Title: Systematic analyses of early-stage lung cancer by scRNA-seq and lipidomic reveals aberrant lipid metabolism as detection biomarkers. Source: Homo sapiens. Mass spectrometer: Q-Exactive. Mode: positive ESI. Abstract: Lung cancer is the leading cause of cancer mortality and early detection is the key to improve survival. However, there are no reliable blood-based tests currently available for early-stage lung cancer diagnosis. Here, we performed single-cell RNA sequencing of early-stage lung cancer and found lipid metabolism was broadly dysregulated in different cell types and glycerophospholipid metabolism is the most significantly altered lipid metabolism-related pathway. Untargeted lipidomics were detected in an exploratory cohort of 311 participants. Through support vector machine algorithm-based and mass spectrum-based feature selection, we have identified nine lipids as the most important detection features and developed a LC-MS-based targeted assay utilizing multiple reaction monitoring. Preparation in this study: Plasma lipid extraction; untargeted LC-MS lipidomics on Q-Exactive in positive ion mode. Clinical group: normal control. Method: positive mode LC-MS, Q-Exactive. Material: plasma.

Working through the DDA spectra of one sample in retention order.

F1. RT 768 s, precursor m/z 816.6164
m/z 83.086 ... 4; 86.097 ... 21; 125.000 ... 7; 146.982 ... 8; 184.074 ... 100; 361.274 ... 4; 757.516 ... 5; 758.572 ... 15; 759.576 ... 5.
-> Unassigned.

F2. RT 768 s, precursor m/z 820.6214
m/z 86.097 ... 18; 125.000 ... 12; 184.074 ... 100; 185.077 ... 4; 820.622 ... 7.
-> Level 3: PC O-40:6 | C48H86NO7P | [M+H]+. Only the total of carbons and double bonds is known.
Peaks:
86.097 C5H12N+
125.000 C2H6O4P+
820.622 precursor

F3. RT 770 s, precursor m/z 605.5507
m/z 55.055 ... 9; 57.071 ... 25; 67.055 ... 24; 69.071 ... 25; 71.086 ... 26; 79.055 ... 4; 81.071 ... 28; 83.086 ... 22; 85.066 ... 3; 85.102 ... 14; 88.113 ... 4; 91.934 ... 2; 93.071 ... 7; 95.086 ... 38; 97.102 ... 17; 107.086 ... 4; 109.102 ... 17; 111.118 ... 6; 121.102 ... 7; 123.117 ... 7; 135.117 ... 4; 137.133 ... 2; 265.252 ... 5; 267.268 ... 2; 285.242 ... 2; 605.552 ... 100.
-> C39H73O4+; most likely C39H74O5 as [M+H-H2O]+. No structure assigned. Class: Glycerolipids.
Peaks:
55.055 C4H7+
57.071 C4H9+
67.055 C5H7+
69.071 C5H9+
71.086 C5H11+
79.055 C6H7+
81.071 C6H9+
83.086 C6H11+
85.066 C5H9O+
85.102 C6H13+
93.071 C7H9+
95.086 C7H11+
97.102 C7H13+
107.086 C8H11+
109.102 C8H13+
111.118 C8H15+
121.102 C9H13+
123.117 C9H15+
135.117 C10H15+
137.133 C10H17+
265.252 C18H33O+
267.268 C18H35O+
285.242 C17H33O3+
605.552 precursor

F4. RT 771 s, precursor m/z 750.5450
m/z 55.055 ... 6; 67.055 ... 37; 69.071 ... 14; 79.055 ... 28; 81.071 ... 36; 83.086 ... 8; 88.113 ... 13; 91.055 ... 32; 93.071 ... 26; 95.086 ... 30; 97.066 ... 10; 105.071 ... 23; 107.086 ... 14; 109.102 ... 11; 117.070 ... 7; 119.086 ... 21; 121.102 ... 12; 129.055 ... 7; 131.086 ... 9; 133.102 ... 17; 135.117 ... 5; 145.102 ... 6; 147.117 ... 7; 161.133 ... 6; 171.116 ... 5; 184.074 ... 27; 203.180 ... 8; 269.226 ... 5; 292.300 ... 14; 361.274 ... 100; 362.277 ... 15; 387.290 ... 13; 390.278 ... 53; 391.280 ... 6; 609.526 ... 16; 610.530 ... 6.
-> The ion is C43H77NO7P+. Class: Glycerophospholipids.
Peaks:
55.055 C4H7+
67.055 C5H7+
69.071 C5H9+
79.055 C6H7+
81.071 C6H9+
83.086 C6H11+
88.113 C5H14N+
91.055 C7H7+
93.071 C7H9+
95.086 C7H11+
97.066 C6H9O+
105.071 C8H9+
107.086 C8H11+
109.102 C8H13+
117.070 C9H9+
119.086 C9H11+
121.102 C9H13+
129.055 C6H9O3+
131.086 C10H11+
133.102 C10H13+
135.117 C10H15+
145.102 C11H13+
147.117 C11H15+
161.133 C12H17+
171.116 C13H15+
203.180 C15H23+
269.226 C20H29+
292.300 C20H38N+
361.274 C23H37O3+
387.290 C25H39O3+
390.278 C20H41NO4P+

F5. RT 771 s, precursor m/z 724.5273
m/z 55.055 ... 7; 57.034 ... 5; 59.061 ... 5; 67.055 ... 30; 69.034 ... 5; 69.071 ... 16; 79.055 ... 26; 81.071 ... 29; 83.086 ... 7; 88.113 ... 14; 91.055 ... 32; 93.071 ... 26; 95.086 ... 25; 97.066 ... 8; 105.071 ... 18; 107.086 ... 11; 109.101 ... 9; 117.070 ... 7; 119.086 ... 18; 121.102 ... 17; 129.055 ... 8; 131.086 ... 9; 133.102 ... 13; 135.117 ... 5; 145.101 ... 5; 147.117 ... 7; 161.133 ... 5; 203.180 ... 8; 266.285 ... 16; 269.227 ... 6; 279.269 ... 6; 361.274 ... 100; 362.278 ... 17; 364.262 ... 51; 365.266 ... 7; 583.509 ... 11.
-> Lipid PE O-36:5 (C41H74NO7P, [M+H]+); chains and positions are not fixed.
Peaks:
55.055 C4H7+
57.034 C3H5O+
67.055 C5H7+
69.034 C4H5O+
69.071 C5H9+
79.055 C6H7+
81.071 C6H9+
83.086 C6H11+
88.113 C5H14N+
91.055 C7H7+
93.071 C7H9+
95.086 C7H11+
97.066 C6H9O+
105.071 C8H9+
107.086 C8H11+
109.101 C8H13+
117.070 C9H9+
119.086 C9H11+
121.102 C9H13+
129.055 C6H9O3+
131.086 C10H11+
133.102 C10H13+
135.117 C10H15+
145.101 C11H13+
147.117 C11H15+
161.133 C12H17+
203.180 C15H23+
266.285 C18H36N+
269.227 C20H29+
279.269 C19H35O+
361.274 C23H37O3+
364.262 C18H39NO4P+
583.509 C39H67O3+ loss of C2H8NO4P

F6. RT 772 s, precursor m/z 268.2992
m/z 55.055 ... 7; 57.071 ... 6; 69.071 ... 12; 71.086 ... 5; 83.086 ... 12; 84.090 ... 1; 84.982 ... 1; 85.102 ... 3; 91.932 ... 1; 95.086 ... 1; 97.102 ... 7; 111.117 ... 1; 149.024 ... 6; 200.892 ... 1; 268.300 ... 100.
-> The ion is C18H38N+.
Peaks:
55.055 C4H7+
57.071 C4H9+
69.071 C5H9+ loss of C13H29N
71.086 C5H11+ loss of C13H27N
83.086 C6H11+ loss of C12H27N
85.102 C6H13+ loss of C12H25N
95.086 C7H11+ loss of C11H27N
97.102 C7H13+ loss of C11H25N
111.117 C8H15+ loss of C10H23N
268.300 precursor

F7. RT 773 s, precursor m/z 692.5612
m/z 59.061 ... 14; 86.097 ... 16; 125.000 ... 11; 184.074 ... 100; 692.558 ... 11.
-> Lipid: PC O-30:0 (C38H78NO7P, [M+H]+). Only the total of carbons and double bonds is known.
Peaks:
86.097 C5H12N+
125.000 C2H6O4P+
692.558 precursor

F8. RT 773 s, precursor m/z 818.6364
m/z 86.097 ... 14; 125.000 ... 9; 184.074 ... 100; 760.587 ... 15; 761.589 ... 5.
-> The ion is C47H90NNaO6P+. Another ion of the same compound would help confirm this.
Peaks:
86.097 C5H12N+

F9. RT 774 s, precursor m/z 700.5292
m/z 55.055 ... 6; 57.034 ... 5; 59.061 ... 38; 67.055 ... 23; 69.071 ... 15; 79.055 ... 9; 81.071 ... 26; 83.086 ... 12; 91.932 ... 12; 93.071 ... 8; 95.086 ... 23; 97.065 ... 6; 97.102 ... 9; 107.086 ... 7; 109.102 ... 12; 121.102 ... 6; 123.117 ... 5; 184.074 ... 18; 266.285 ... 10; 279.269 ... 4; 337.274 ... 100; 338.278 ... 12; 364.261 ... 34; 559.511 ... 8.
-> The ion is C39H75NO7P+. Class: Glycerophospholipids.
Peaks:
55.055 C4H7+
57.034 C3H5O+
67.055 C5H7+
69.071 C5H9+
79.055 C6H7+
81.071 C6H9+
83.086 C6H11+
93.071 C7H9+
95.086 C7H11+
97.065 C6H9O+
97.102 C7H13+
107.086 C8H11+
109.102 C8H13+
121.102 C9H13+
123.117 C9H15+
266.285 C18H36N+
279.269 C19H35O+
337.274 C21H37O3+
364.261 C18H39NO4P+
559.511 C37H67O3+ loss of C2H8NO4P

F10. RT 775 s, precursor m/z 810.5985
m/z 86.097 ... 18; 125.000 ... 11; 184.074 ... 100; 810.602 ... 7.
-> Fragments are those of a phosphatidylcholine. Mass fits PC 38:4, C46H84NO8P, as [M+H]+. Sum composition; the individual chains are not resolved.
Peaks:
86.097 C5H12N+
125.000 C2H6O4P+
810.602 precursor

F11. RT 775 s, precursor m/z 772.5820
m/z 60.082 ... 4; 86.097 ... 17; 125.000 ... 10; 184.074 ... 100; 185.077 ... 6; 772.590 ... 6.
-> The ion is C43H83NO8P+. Class: Glycerophospholipids.
Peaks:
60.082 C3H10N+
86.097 C5H12N+
125.000 C2H6O4P+
772.590 precursor

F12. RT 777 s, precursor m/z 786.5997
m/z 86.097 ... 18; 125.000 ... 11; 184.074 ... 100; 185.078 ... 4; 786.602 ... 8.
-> phosphatidylcholine; PC 36:2; C44H84NO8P; [M+H]+.
Peaks:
86.097 C5H12N+
125.000 C2H6O4P+
786.602 precursor

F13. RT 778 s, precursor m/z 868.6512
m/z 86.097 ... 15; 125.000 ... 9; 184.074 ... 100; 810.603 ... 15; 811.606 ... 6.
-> Unassigned.

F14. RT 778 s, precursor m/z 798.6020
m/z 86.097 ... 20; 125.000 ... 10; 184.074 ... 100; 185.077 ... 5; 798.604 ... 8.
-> The ion is C45H85NO8P+. Class: Glycerophospholipids.
Peaks:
86.097 C5H12N+
125.000 C2H6O4P+
798.604 precursor

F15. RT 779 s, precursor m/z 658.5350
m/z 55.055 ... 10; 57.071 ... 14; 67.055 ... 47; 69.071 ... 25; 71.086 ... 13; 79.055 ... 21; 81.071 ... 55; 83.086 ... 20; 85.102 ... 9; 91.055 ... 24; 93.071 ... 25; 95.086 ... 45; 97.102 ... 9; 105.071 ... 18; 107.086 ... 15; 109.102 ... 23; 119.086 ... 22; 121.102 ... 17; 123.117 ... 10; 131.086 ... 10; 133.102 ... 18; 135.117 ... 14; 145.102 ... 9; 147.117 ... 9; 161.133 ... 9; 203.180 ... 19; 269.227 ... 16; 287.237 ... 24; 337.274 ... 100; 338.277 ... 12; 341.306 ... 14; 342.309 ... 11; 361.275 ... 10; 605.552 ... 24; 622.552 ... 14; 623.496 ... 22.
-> C41H72NO5+; most likely C41H68O5 as [M+NH4]+. No structure assigned. Class: Glycerolipids.
Peaks:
55.055 C4H7+
57.071 C4H9+
67.055 C5H7+
69.071 C5H9+
71.086 C5H11+
79.055 C6H7+
81.071 C6H9+
83.086 C6H11+
85.102 C6H13+
91.055 C7H7+
93.071 C7H9+
95.086 C7H11+
97.102 C7H13+
105.071 C8H9+
107.086 C8H11+
109.102 C8H13+
119.086 C9H11+
121.102 C9H13+
123.117 C9H15+
131.086 C10H11+
133.102 C10H13+
135.117 C10H15+
145.102 C11H13+
147.117 C11H15+
161.133 C12H17+
203.180 C15H23+
269.227 C20H29+
287.237 C20H31O+
337.274 C21H37O3+
341.306 C21H41O3+
361.275 C23H37O3+

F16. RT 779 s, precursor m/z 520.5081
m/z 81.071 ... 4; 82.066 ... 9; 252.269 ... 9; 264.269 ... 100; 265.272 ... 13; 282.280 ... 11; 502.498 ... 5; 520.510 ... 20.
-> The ion is C34H66NO2+.
Peaks:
81.071 C6H9+
82.066 C5H8N+
252.269 C17H34N+
264.269 C18H34N+
282.280 C18H36NO+
502.498 C34H64NO+ loss of H2O
520.510 precursor

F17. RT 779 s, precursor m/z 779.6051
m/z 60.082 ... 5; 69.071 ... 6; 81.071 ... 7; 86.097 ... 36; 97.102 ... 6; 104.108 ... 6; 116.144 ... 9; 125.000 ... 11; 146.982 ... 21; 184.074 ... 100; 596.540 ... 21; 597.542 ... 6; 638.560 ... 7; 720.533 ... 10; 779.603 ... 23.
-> The ion is C43H85N2NaO6P+. Class: Sphingolipids.
Peaks:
60.082 C3H10N+
69.071 C5H9+
81.071 C6H9+
86.097 C5H12N+
97.102 C7H13+
104.108 C5H14NO+
116.144 C7H18N+
720.533 C40H76NNaO6P+ loss of C3H9N
779.603 precursor

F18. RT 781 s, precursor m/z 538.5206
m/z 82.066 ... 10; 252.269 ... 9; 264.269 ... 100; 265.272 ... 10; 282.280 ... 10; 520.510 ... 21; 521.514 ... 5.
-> Head-group and chain ions give ceramide: Cer 18:1;O2/16:0, C34H67NO3, [M+H]+.
Peaks:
82.066 C5H8N+
252.269 C17H34N+
264.269 C18H34N+
282.280 C18H36NO+
520.510 C34H66NO2+ loss of H2O
